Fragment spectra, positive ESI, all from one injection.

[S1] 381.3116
61.9558	6
67.0546	10 "C5H7+"
72.0811	100 "C4H10N+"
81.0702	11 "C6H9+"
83.0858	10 "C6H11+"
89.1074	77 "C4H13N2+"
91.8901	9
98.0601	10 "C5H8NO+"
102.8715	7
232.8546	7
259.1206	11
261.2056	8
346.2744	16 "C22H36NO2+ loss of H2O + NH3"
347.2776	11
363.3017	46 "C22H39N2O2+ loss of H2O"
364.3034	12
381.3117	14 "C22H41N2O3+ (precursor)"
Assignment: Ion C22H41N2O3+, likely [M+H]+ of C22H40N2O3; structure open. Confidence 0.78. tR 215 s.
Chance of each structure for C22H40N2O3 [M+H]+: CCCCCC(O)C=CC1CCC(=O)C1CCCCC(=O)NCCCCN (in silico) 0.11; none of these 0.89

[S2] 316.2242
52.9761	5
70.0654	6 "C4H8N+"
84.0810	9 "C5H10N+"
86.0966	100 "C5H12N+"
87.1001	5
105.0700	5 "C8H9+"
116.0924	5
120.0812	12 "C8H10N+ loss of C7H20N2O4"
123.0445	10 "C7H7O2+ loss of C8H23N3O2"
129.1023	6 "C6H13N2O+ loss of C9H17NO3"
132.1024	11 "C6H14NO2+ loss of C9H16N2O2"
137.0603	24 "C8H9O2+ loss of C7H21N3O2"
154.0502	6 "C7H8NO3+ loss of C8H22N2O"
154.0865	16 "C8H12NO2+ loss of C7H18N2O2"
157.1338	83 "C8H17N2O+ loss of C7H13NO3"
158.1369	9
163.0867	10 "C9H11N2O+ loss of C6H19NO3"
165.0667	5 "C8H9N2O2+ loss of C7H21NO2"
185.1290	41 "C9H17N2O2+ loss of C6H13NO2"
202.1390	5
280.0668	5
299.0667	7
Assignment: Ion C15H30N3O4+, likely [M+H]+ of C15H29N3O4; structure open. Confidence 0.95. tR 157 s.
Chance of each structure for C15H29N3O4 [M+H]+: Ala-Ile-Ile, CCC(C)C(NC(=O)C(NC(=O)C(C)N)C(C)CC)C(=O)O 0.08; Ala-Ile-Leu, CCC(C)C(NC(=O)C(C)N)C(=O)NC(CC(C)C)C(=O)O 0.06; Ala-Leu-Ile, CCC(C)C(NC(=O)C(CC(C)C)NC(=O)C(C)N)C(=O)O 0.05; Ala-Leu-Leu, CC(C)CC(NC(=O)C(CC(C)C)NC(=O)C(C)N)C(=O)O 0.03; none of these 0.78

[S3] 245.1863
55.0547	3
72.0811	60 "C4H10N+ loss of C8H15NO3"
73.0844	3
86.0966	100 "C5H12N+ loss of C7H13NO3"
87.0999	5
91.8886	3
124.0873	2
132.1023	39 "C6H14NO2+ loss of C6H11NO"
146.1179	31 "C7H16NO2+ loss of C5H9NO"
147.1212	2
185.1654	6 "C10H21N2O+ loss of C2H4O2"
245.1862	10 "C12H25N2O3+ (precursor)"
Assignment: Ion C12H25N2O3+, likely [M+H]+ of C12H24N2O3; structure open. Class: Carboxylic acids and derivatives. Confidence 0.98. tR 152 s.

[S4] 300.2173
60.0812	8 "C3H10N+"
69.0702	8 "C5H9+"
81.0700	2
85.0286	73 "C4H5O2+"
86.0319	5
89.0598	6
91.8898	5
95.0855	4
111.1170	7 "C8H15+ loss of C8H15NO4"
119.0495	8 "C8H7O+ loss of C8H23NO3"
121.1015	2
133.0862	4
139.1123	11 "C9H15O+ loss of C7H15NO3"
147.0444	100 "C9H7O2+ loss of C7H23NO2"
148.0479	9
180.1018	9
241.1438	11 "C13H21O4+ loss of C3H9N"
283.1754	4
300.2173	26 "C16H30NO4+ (precursor)"
Assignment: acylcarnitine; CAR 9:1; C16H29NO4; [M+H]+. tR 200 s.

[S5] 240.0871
73.0287	9 "C3H5O2+ loss of C8H9NO3"
84.0809	9 "C5H10N+ loss of C6H4O5"
87.0441	12 "C4H7O2+ loss of C7H7NO3"
89.0599	38 "C4H9O2+ loss of C7H5NO3"
109.0651	9 "C7H9O+ loss of C4H5NO4"
110.0604	10 "C6H8NO+ loss of C5H6O4"
133.0864	9
136.0398	24 "C7H6NO2+ loss of C4H8O3"
152.0345	100 "C7H6NO3+ loss of C4H8O2"
153.0377	8
154.0502	55 "C7H8NO3+ loss of C4H6O2"
175.1235	13
180.0295	68 "C8H6NO4+ loss of C3H8O"
181.0504	8 "C9H9O4+ loss of C2H5NO"
194.0819	12 "C10H12NO3+ loss of CH2O2"
195.1237	7
196.0352	28
204.0655	13 "C11H10NO3+ loss of 2 H2O"
221.1285	44
222.0763	44 "C11H12NO4+ loss of H2O"
222.1322	13
240.0868	24 "C11H14NO5+ (precursor)"
Assignment: Ion C11H14NO5+, likely [M+H]+ of C11H13NO5; structure open. Class: Benzene and substituted derivatives. Confidence 0.98. tR 130 s.
Chance of each structure for C11H13NO5 [M+H]+: CC(O)CC(=O)Nc1ccc(O)c(C(=O)O)c1 (in silico) 0.08; O=C(CCCO)Nc1ccc(O)c(C(=O)O)c1 (in silico) 0.07; none of these 0.85

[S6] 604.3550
52.9987	4
63.9104	5
69.0339	12 "C4H5O+"
70.0655	11
72.0813	7
73.0289	6 "C3H5O2+"
83.0495	7 "C5H7O+"
86.0965	13
87.0443	30 "C4H7O2+"
89.0598	100 "C4H9O2+"
91.8894	9
99.0442	29 "C5H7O2+"
111.0443	20 "C6H7O2+"
125.0601	5 "C7H9O2+"
131.0708	7 "C6H11O3+"
133.0863	55 "C6H13O3+"
145.0193	5
155.0705	18 "C8H11O3+"
173.0811	9 "C8H13O4+"
177.1129	7 "C8H17O4+"
373.6985	6
478.5236	6
Assignment: Ion C26H54NO14+, likely [M+NH4]+ of C26H50O14; structure open. Confidence 0.91. tR 163 s.
Chance of each structure for C26H50O14 [M+NH4]+: OCCOCCOCCOCCOCCOC1COC2C(OCCOCCOCCOCCOCCO)COC12 (in silico) 0.11; OCCOCCOCCOCCOCCOCCOC1COC2C(OCCOCCOCCOCCO)COC12 (in silico) 0.04; none of these 0.85

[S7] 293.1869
80.9482	6
86.0965	17 "C5H12N+"
90.9767	9
93.0700	5 "C7H9+"
95.0854	4
111.0807	4
118.9969	3
120.0811	100 "C8H10N+ loss of C8H15NO3"
121.0844	6
123.0807	3
133.1015	3
135.0810	5 "C9H11O+ loss of C7H14N2O2"
139.0755	4 "C8H11O2+ loss of C8H14N2O"
145.1016	3
146.1178	37 "C7H16NO2+ loss of C9H9NO"
158.9645	5
175.9001	3
203.0728	3
233.1655	3
275.1262	4
276.1239	4
293.1866	6 "C16H25N2O3+ (precursor)"
Assignment: Ion C16H25N2O3+, likely [M+H]+ of C16H24N2O3; structure open. Confidence 0.94. tR 183 s.
Chance of each structure for C16H24N2O3 [M+H]+: COC(=O)C(CC(C)C)NC(=O)C(N)Cc1ccccc1 0.46; COC(=O)C(Cc1ccccc1)NC(=O)C(N)CC(C)C 0.07; CCC(C)C(NC(=O)C(N)Cc1ccccc1)C(=O)OC (in silico) 0.03; none of these 0.44

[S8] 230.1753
67.0546	4 "C5H7+ loss of C7H17NO3"
81.0699	6 "C6H9+ loss of C6H15NO3"
83.0857	9 "C6H11+ loss of C6H13NO3"
85.0285	4 "C4H5O2+ loss of C8H19NO"
93.0701	4 "C7H9+ loss of C5H15NO3"
95.0857	5 "C7H11+ loss of C5H13NO3"
97.0649	8 "C6H9O+ loss of C6H15NO2"
107.0859	5 "C8H11+ loss of C4H13NO3"
109.0650	4
111.0806	5 "C7H11O+ loss of C5H13NO2"
121.1014	7 "C9H13+ loss of C3H11NO3"
149.1329	18 "C11H17+ loss of CH7NO3"
158.0972	4
159.1172	6 "C12H15+ loss of H9NO3"
166.1593	22 "C11H20N+ loss of CH2O2 + H2O"
167.1434	4
184.1700	7 "C11H22NO+ loss of CH2O2"
194.1546	6 "C12H20NO+ loss of 2 H2O"
195.1385	14 "C12H19O2+ loss of H2O + NH3"
212.1649	100 "C12H22NO2+ loss of H2O"
213.1481	4 "C12H21O3+ loss of NH3"
213.1683	13
Assignment: Ion C12H24NO3+, likely [M+H]+ of C12H23NO3; structure open. Class: Fatty Acyls. Confidence 0.96. tR 212 s.
Chance of each structure for C12H23NO3 [M+H]+: 12-amino-12-oxododecanoic acid, NC(=O)CCCCCCCCCCC(=O)O (in silico) 0.21; none of these 0.79

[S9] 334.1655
91.8879	3
91.8907	3
107.0493	23 "C7H7O+"
121.0652	2
133.0652	48 "C9H9O+"
134.0685	4
145.0653	8 "C10H9O+ loss of C8H15NO4"
161.0599	5 "C10H9O2+ loss of C8H15NO3"
179.0701	4
187.0758	21 "C12H11O2+ loss of C6H13NO3"
188.0791	3
205.0864	12 "C12H13O3+ loss of C6H11NO2"
206.0900	2
208.0972	3
239.1067	4 "C16H15O2+ loss of C2H9NO3"
263.1067	12 "C18H15O2+ loss of H9NO3"
264.1099	3
281.1175	100 "C18H17O3+ loss of 2 H2O + NH3"
282.1209	20
Assignment: Ion C18H24NO5+, likely [M+NH4]+ of C18H20O5; structure open. Confidence 0.96. tR 183 s.

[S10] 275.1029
86.0965	2
122.0604	2 "C7H8NO+ loss of C7H7NO3"
123.0443	1
186.0918	1
189.1024	1
201.0663	1
201.1026	2 "C12H13N2O+ loss of C2H2O3"
212.1648	1
229.0973	6 "C13H13N2O2+ loss of CH2O2"
230.1009	1
257.0922	35 "C14H13N2O3+ loss of H2O"
258.0956	4
275.1028	100 "C14H15N2O4+ (precursor)"
Assignment: Ion C14H15N2O4+, likely [M+H]+ of C14H14N2O4; structure open. Class: Pyridines and derivatives. Confidence 0.95. tR 215 s.

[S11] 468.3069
52.0338	4
67.0546	5 "C5H7+"
69.0702	2
81.0700	2
83.0605	3
93.0700	4
95.0604	8 "C5H7N2+"
97.1013	4 "C7H13+"
109.1015	9 "C8H13+"
110.0715	99 "C5H8N3+"
111.0748	4
112.0872	10 "C5H10N3+"
125.0964	5 "C8H13O+"
155.1071	3
156.0770	60 "C6H10N3O2+"
157.0802	5
180.1025	6 "C10H14NO2+"
277.2168	3
303.1703	2
422.3016	21 "C23H40N3O4+ loss of CH2O2"
423.3076	3
468.3071	100 "C24H42N3O6+ (precursor)"
Assignment: Ion C24H42N3O6+, likely [M+H]+ of C24H41N3O6; structure open. Confidence 0.95. tR 197 s.

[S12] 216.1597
62.0605	100 "C2H8NO+ loss of C9H14O2"
67.0547	14 "C5H7+ loss of C6H15NO3"
80.9480	63
81.0703	6 "C6H9+ loss of C5H13NO3"
85.0651	5 "C5H9O+ loss of C6H13NO2"
86.0965	5 "C5H12N+ loss of C6H10O3"
90.9769	11
91.8882	5
93.0701	5 "C7H9+ loss of C4H13NO3"
97.0648	7 "C6H9O+ loss of C5H13NO2"
99.0443	5 "C5H7O2+ loss of C6H15NO"
104.0576	5
109.1015	19 "C8H13+ loss of C3H9NO3"
111.0442	7 "C6H7O2+ loss of C5H15NO"
123.0809	9 "C8H11O+ loss of C3H11NO2"
135.1179	5 "C10H15+ loss of CH7NO3"
155.1071	4 "C9H15O2+ loss of C2H7NO"
170.1545	7 "C10H20NO+ loss of CH2O2"
176.9721	6
198.1492	39 "C11H20NO2+ loss of H2O"
199.1338	18 "C11H19O3+ loss of NH3"
216.1599	10 "C11H22NO3+ (precursor)"
Assignment: Ion C11H22NO3+, likely [M+H]+ of C11H21NO3; structure open. Confidence 0.95. tR 208 s.
Chance of each structure for C11H21NO3 [M+H]+: CC(=O)CCCCCCC(=O)NCCO (in silico) 0.08; O=CCCCCCCCC(=O)NCCO (in silico) 0.06; N-(4-oxo-nonanoyl)-ethanolamine, CCCCCC(=O)CCC(=O)NCCO 0.03; none of these 0.83

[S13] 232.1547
55.0548	2
62.0605	22 "C2H8NO+ loss of C9H14O3"
70.0655	5 "C4H8N+ loss of C7H14O4"
72.0811	10 "C4H10N+ loss of C7H12O4"
79.0544	2
97.1013	4
107.0856	2
111.0442	2
124.1123	3
125.0965	5 "C8H13O+ loss of C3H9NO3"
153.0915	3
158.0967	3
170.1177	3
196.1339	60 "C11H18NO2+ loss of 2 H2O"
197.1371	6
208.9554	3
214.0868	6
214.1442	100 "C11H20NO3+ loss of H2O"
215.1284	4 "C11H19O4+ loss of NH3"
215.1474	13
216.0659	3
232.1551	2 "C11H22NO4+ (precursor)"
Assignment: Ion formula C11H22NO4+; adduct and structure open. Confidence 1.00. tR 150 s.

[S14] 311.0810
68.0498	3
92.0495	18 "C6H6N+"
108.0445	34 "C6H6NO+"
109.0480	2
110.0602	3 "C6H8NO+"
127.0505	2 "C5H7N2O2+ loss of C7H8N2O2S"
154.0613	3 "C6H8N3O2+ loss of C6H7NO2S"
155.0692	5
156.0116	65 "C6H6NO2S+ loss of C6H9N3O2"
156.0769	76 "C6H10N3O2+ loss of C6H5NO2S"
157.0149	4
157.0800	4
158.0073	2
173.0586	3
218.0232	11 "C6H8N3O4S+ loss of C6H7N"
230.0800	3
236.0338	2
245.1035	18 "C12H13N4O2+ loss of H2O2S"
246.1070	2
311.0810	100 "C12H15N4O4S+ (precursor)"
Assignment: [M+H]+, C12H14N4O4S, c1c(NS(=O)(=O)c2ccc(N)cc2)nc(OC)nc1OC, Sulfadimethoxine [level 2] Ambiguous: Sulfadoxine (COc1ncnc(NS(=O)(=O)c2ccc(N)cc2)c1OC) fits too. tR 202 s.

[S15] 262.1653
58.0657	7
80.9482	9
81.0701	6 "C6H9+ loss of C6H15NO5"
83.0494	8 "C5H7O+ loss of C7H17NO4"
90.9768	6
101.0597	7 "C5H9O2+ loss of C7H15NO3"
109.1014	11 "C8H13+ loss of C4H11NO5"
111.0442	27 "C6H7O2+ loss of C6H17NO3"
116.0532	7
135.1173	9 "C10H15+ loss of C2H9NO5"
147.1171	11 "C11H15+ loss of CH9NO5"
153.1278	8 "C10H17O+ loss of C2H7NO4"
163.1120	26 "C11H15O+ loss of CH9NO4"
173.0966	10 "C12H13O+ loss of H11NO4"
181.1227	47 "C11H17O2+ loss of CH7NO3"
191.1072	74 "C12H15O2+ loss of H9NO3"
192.1107	7
198.1492	9 "C11H20NO2+ loss of CH2O2 + H2O"
209.1175	26 "C12H17O3+ loss of 2 H2O + NH3"
216.1023	12
227.1281	100 "C12H19O4+ loss of H2O + NH3"
228.1315	13
Assignment: Ion formula C12H24NO5+; adduct and structure open. Confidence 1.00. tR 194 s.

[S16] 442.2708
70.0656	4
72.0811	41 "C4H10N+"
84.0810	3
86.0966	6 "C5H12N+"
107.0492	11 "C7H7O+"
112.1124	4
120.0811	2
124.0763	2
149.0601	5 "C9H9O2+"
205.1340	17 "C12H17N2O+"
206.1180	100 "C12H16NO2+"
207.1213	11
220.1334	4 "C13H18NO2+"
223.1446	3
251.1027	3
276.2072	8 "C16H26N3O+ loss of C9H10O3"
277.1913	6 "C16H25N2O2+ loss of C9H11NO2"
294.2183	5 "C16H28N3O2+ loss of C9H8O2"
425.2437	4 "C25H33N2O4+ loss of NH3"
442.2705	46 "C25H36N3O4+ (precursor)"
Assignment: Ion C25H36N3O4+, likely [M+H]+ of C25H35N3O4; structure open. Class: Phenols. Confidence 0.96. tR 158 s.
Chance of each structure for C25H35N3O4 [M+H]+: NCCCCN(CCCNC(=O)CCc1ccc(O)cc1)C(=O)CCc1ccc(O)cc1 (in silico) 0.17; O=C(CCc1ccc(O)cc1)NCCCCNCCCNC(=O)CCc1ccc(O)cc1 (in silico) 0.03; none of these 0.80

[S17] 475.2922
70.0654	65 "C4H8N+"
72.0811	13 "C4H10N+"
86.0965	4 "C5H12N+"
89.0599	4
120.0810	20 "C8H10N+"
121.0844	3
133.0861	3
164.8284	3
180.1022	7 "C10H14NO2+"
202.0845	4
219.1497	7 "C13H19N2O+"
226.9770	3
229.1548	100 "C11H21N2O3+"
230.1583	10
244.0966	4
272.0922	3
290.1021	13 "C15H16NO5+ loss of C10H23N3"
303.1698	3
307.1286	23 "C15H19N2O5+ loss of C10H20N2"
352.1507	13
421.1902	3
463.2806	3
Assignment: Ion C25H39N4O5+, likely [M+H]+ of C25H38N4O5; structure open. Class: Polypeptides. Confidence 0.97. tR 184 s.
Chance of each structure for C25H38N4O5 [M+H]+: CCC(C)C(NC(=O)C1CCCN1C(=O)C(Cc1ccccc1)NC(=O)C(N)C(C)C)C(=O)O (in silico) 0.08; CC(C)CC(NC(=O)C1CCCN1C(=O)C(Cc1ccccc1)NC(=O)C(N)C(C)C)C(=O)O (in silico) 0.07; none of these 0.85

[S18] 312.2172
60.0812	15 "C3H10N+"
67.0546	7 "C5H7+"
81.0701	9 "C6H9+"
85.0286	100 "C4H5O2+"
86.0319	4
93.0700	8 "C7H9+"
95.0856	2
123.1171	47 "C9H15+ loss of C8H15NO4"
124.1206	5
144.1024	3
151.1121	5 "C10H15O+ loss of C7H15NO3"
169.1225	4 "C10H17O2+ loss of C7H13NO2"
253.1436	19 "C14H21O4+ loss of C3H9N"
254.1468	3
312.2172	87 "C17H30NO4+ (precursor)"
Assignment: Level 3: CAR 10:2 | C17H29NO4 | [M+H]+. Double-bond position and branching are not determined. tR 197 s.

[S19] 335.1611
58.9232	5
63.9418	4
63.9450	4
80.9481	6
85.0558	5
90.9769	6
91.8893	12
180.1023	6 "C10H14NO2+ loss of C7H9NO3"
210.1131	26 "C11H16NO3+ loss of C6H7NO2"
229.1339	8 "C14H17N2O+ loss of C3H6O4"
240.2890	5
243.1132	23 "C14H15N2O2+ loss of C3H8O3"
244.1167	7
257.1287	76 "C15H17N2O2+ loss of C2H6O3"
258.1319	10
285.1235	100 "C16H17N2O3+ loss of CH6O2"
286.1267	12
303.1344	60 "C16H19N2O4+ loss of CH4O"
304.1377	13
Assignment: Ion C17H23N2O5+, likely [M+H]+ of C17H22N2O5; structure open. Confidence 0.97. tR 196 s.

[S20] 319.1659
70.0656	7 "C4H8N+"
120.0813	7 "C8H10N+ loss of C9H13NO4"
123.0444	40 "C7H7O2+ loss of C10H16N2O2"
124.0479	9
129.1026	6 "C6H13N2O+ loss of C11H10O3"
136.0399	57 "C7H6NO2+ loss of C10H17NO2"
137.0432	16
150.0918	9 "C9H12NO+ loss of C8H11NO3"
154.0504	15 "C7H8NO3+ loss of C10H15NO"
164.0708	9 "C9H10NO2+ loss of C8H13NO2"
246.1362	17 "C14H18N2O2+•"
247.1437	11 "C14H19N2O2+ loss of C3H4O2"
256.1332	7 "C16H18NO2+ loss of CH5NO2"
257.1651	93 "C16H21N2O+ loss of CH2O3"
258.1689	16
273.1600	8 "C16H21N2O2+ loss of CH2O2"
283.1448	21 "C17H19N2O2+ loss of 2 H2O"
284.1476	6
301.1550	94 "C17H21N2O3+ loss of H2O"
302.1399	6 "C17H20NO4+ loss of NH3"
302.1584	20
319.1657	100 "C17H23N2O4+ (precursor)"
Assignment: Ion C17H23N2O4+, likely [M+H]+ of C17H22N2O4; structure open. Confidence 0.83. tR 172 s.
Chance of each structure for C17H22N2O4 [M+H]+: CCc1c(Cc2[nH]c(C(=O)O)c(C)c2CC)[nH]c(C(=O)O)c1C 0.15; none of these 0.85

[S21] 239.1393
82.0653	15 "C5H8N+ loss of C7H11NO3"
84.0809	34 "C5H10N+ loss of C7H9NO3"
89.0598	33
130.0867	16 "C6H12NO2+ loss of C6H7NO"
133.0864	10
134.0969	52 "C9H12N+ loss of C3H7NO3"
139.0759	8 "C8H11O2+ loss of C4H8N2O"
148.1123	41 "C10H14N+ loss of C2H5NO3"
153.0424	22 "C7H7NO3+•"
175.1233	100 "C11H15N2+ loss of CH2O2 + H2O"
176.1078	9 "C11H14NO+ loss of CH5NO2"
176.1269	11
193.1343	18 "C11H17N2O+ loss of CH2O2"
194.1185	17 "C11H16NO2+ loss of CH3NO"
195.1233	9
197.1291	21 "C10H17N2O2+ loss of C2H2O"
211.1448	62 "C11H19N2O2+ loss of CO"
212.1481	10
220.0970	10
221.1288	15 "C12H17N2O2+ loss of H2O"
225.0871	25
239.1390	32 "C12H19N2O3+ (precursor)"
Assignment: Tentative composition C12H19N2O3+. Class: Carboxylic acids and derivatives. Confidence 0.82. tR 138 s.
Chance of each structure for C12H18N2O3 [M+H]+: 2-amino-6-(2-formyl-5-methylpyrrol-1-yl)hexanoic acid, Cc1ccc(C=O)n1CCCCC(N)C(=O)O (in silico) 0.19; none of these 0.81

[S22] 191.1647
57.0704	21 "C4H9+ loss of C6H14O3"
59.0496	100 "C3H7O+ loss of C7H16O2"
60.0530	4
110.0089	2
119.0494	17
128.0196	22
Assignment: Ion C10H23O3+, likely [M+H]+ of C10H22O3; structure open. Class: Organooxygen compounds. Confidence 0.90. tR 218 s.
Chance of each structure for C10H22O3 [M+H]+: 1-(1-butoxypropan-2-yloxy)propan-2-ol, CCCCOCC(C)OCC(C)O 0.27; 2-(2-butoxypropoxy)propan-1-ol, CCCCOC(C)COC(C)CO 0.05; 3-(3-butoxypropoxy)propan-1-ol, CCCCOCCCOCCCO (in silico) 0.03; 1-(2-butoxypropoxy)propan-2-ol, CCCCOC(C)COCC(C)O 0.03; none of these 0.62

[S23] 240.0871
89.0599	9 "C4H9O2+ loss of C7H5NO3"
133.0867	4
135.0318	4
153.0424	50 "C7H7NO3+•"
154.0455	3
159.9697	2
162.0553	15 "C9H8NO2+ loss of C2H6O3"
180.0659	100 "C9H10NO3+ loss of C2H4O2"
181.0694	12
222.0760	4
240.0869	13 "C11H14NO5+ (precursor)"
Assignment: Ion C11H14NO5+, likely [M+H]+ of C11H13NO5; structure open. Class: Carboxylic acids and derivatives. Confidence 0.99. tR 159 s.
Chance of each structure for C11H13NO5 [M+H]+: COC(=O)C(C)Nc1cc(C(=O)O)ccc1O (in silico) 0.20; none of these 0.80

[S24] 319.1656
106.0652	2
124.0760	5 "C7H10NO+ loss of C10H13NO3"
132.0812	2
148.0760	92 "C9H10NO+ loss of C8H13NO3"
149.0790	9
149.0840	2
166.0865	100 "C9H12NO2+ loss of C8H11NO2"
167.0898	11
176.0710	4
194.0818	53 "C10H12NO3+ loss of C7H11NO"
195.0851	6
231.1495	4 "C14H19N2O+ loss of C3H4O3"
259.1446	4
273.1599	29 "C16H21N2O2+ loss of CH2O2"
274.1635	6
291.1703	3
301.1548	15 "C17H21N2O3+ loss of H2O"
302.1581	3
319.1660	4 "C17H23N2O4+ (precursor)"
Assignment: Ion formula C17H23N2O4+; adduct and structure open. Confidence 1.00. tR 192 s.

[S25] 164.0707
55.0547	6 "C4H7+ loss of C5H3NO2"
57.0704	24
62.8914	4
81.0699	6 "C6H9+ loss of C3HNO2"
83.0858	9
89.0597	20
93.0701	6 "C7H9+ loss of C2HNO2"
100.0244	18
105.0701	6 "C8H9+ loss of CHNO2"
113.9639	7
118.0351	6
119.0859	10
120.0811	32 "C8H10N+ loss of CO2"
123.0555	11
124.0761	8
124.0872	8
136.0761	100 "C8H10NO+ loss of CO"
137.0792	12
139.9826	6
140.0304	12
142.9774	5
164.0707	51 "C9H10NO2+ (precursor)"
Assignment: Ion formula C9H10NO2+; adduct and structure open. Confidence 0.95. tR 188 s.

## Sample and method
Sample origin: Homo sapiens
MS platform: Q Exactive
Study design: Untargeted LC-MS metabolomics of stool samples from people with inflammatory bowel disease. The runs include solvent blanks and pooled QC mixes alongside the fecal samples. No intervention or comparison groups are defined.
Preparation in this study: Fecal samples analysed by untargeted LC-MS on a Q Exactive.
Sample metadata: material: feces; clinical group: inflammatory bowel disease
Study: IBD Stool Samples Metabolomics
MassIVE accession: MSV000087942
